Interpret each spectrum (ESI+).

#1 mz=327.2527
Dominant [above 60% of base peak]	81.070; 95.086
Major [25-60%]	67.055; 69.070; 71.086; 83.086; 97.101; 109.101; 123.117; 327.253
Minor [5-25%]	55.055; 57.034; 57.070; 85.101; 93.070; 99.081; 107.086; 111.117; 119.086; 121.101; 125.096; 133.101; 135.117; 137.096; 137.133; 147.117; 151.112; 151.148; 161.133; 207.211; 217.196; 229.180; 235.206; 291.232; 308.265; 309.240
Ion formula C19H35O4+; adduct and structure open. RT 5.2 min.

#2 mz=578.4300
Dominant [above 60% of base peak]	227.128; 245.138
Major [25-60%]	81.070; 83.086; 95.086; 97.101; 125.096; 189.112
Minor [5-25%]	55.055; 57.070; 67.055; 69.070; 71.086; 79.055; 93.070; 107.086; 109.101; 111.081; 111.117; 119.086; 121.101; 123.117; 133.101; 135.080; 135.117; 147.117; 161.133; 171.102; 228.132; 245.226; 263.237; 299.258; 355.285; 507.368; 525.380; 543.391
Ion C30H60NO9+, likely [M+NH4]+ of C30H56O9; structure open. Class: Fatty Acyls. RT 5.2 min.

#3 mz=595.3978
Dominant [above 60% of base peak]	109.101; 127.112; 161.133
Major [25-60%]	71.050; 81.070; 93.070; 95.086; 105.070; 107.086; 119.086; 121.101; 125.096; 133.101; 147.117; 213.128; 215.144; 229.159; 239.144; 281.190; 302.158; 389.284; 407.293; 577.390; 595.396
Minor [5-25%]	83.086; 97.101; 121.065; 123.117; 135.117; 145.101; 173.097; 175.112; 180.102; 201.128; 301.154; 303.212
Ion formula probably C37H55O6+. RT 5.3 min.

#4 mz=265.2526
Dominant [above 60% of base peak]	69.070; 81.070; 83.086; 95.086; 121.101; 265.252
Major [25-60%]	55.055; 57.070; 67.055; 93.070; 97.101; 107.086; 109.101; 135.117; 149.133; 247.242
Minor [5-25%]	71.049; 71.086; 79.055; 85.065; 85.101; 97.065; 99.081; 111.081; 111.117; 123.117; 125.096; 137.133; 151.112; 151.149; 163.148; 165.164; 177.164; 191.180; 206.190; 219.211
Ion formula C18H33O+; adduct and structure open. Class: Fatty Acyls. RT 5.4 min.

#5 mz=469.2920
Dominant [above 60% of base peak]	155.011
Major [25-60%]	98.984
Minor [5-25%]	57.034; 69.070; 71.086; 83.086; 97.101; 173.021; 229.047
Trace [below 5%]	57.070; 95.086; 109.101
[M+H]+ of LPG O-16:1, C22H45O8P. RT 5.2 min.

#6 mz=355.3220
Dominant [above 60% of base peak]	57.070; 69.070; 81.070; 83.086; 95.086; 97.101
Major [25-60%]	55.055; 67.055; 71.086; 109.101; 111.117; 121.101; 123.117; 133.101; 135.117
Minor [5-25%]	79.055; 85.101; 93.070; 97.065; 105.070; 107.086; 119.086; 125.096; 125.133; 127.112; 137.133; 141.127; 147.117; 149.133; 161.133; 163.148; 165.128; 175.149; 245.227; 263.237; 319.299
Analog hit: FA 22:1 | [M+H]+ | delta +15.9949 | +O. So [M+H]+ of C22H42O3. Likely change: an extra oxygen (hydroxylated or oxidized form). The scaffold is a hypothesis. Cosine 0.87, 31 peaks. RT 5.3 min.

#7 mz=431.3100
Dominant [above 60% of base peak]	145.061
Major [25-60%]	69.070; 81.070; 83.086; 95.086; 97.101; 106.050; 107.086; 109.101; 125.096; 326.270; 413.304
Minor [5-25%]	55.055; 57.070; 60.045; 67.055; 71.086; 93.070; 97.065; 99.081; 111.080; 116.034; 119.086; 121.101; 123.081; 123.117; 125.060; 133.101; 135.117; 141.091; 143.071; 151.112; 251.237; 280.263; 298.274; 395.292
Ion C22H43N2O6+, likely [M+H]+ of C22H42N2O6; structure open. Class: Carboxylic acids and derivatives. RT 5.2 min.
Candidates for C22H42N2O6 [M+H]+, with the chance of each: 0.11 N-3-hydroxy-13-methyl-hexadecanoyl glycyl-serine, CC(C)CCCCCCCCCCCC(O)CC(=O)NCC(=O)NC(CO)C(=O)O; 0.08 CCCCCCCCCCCCCCC(O)CC(=O)NCC(=O)NC(CO)C(=O)O (in silico); 0.81 other

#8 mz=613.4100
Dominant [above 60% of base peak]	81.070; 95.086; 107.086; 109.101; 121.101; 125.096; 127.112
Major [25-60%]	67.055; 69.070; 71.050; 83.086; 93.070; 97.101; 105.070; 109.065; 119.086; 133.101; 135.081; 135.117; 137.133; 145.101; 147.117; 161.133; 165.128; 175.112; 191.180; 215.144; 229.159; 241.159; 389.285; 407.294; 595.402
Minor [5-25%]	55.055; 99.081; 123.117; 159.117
Ion formula probably C37H57O7+. Another ion of the same compound would help confirm this. RT 5.3 min.

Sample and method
Source: Homo sapiens
Instrument: Q Exactive
Material: feces
Method: C18 positive ESI, Q Exactive
Clinical group: healthy
Extract: ethanol-water (9:1)
Dataset: Amerindians UrbanizationGradient
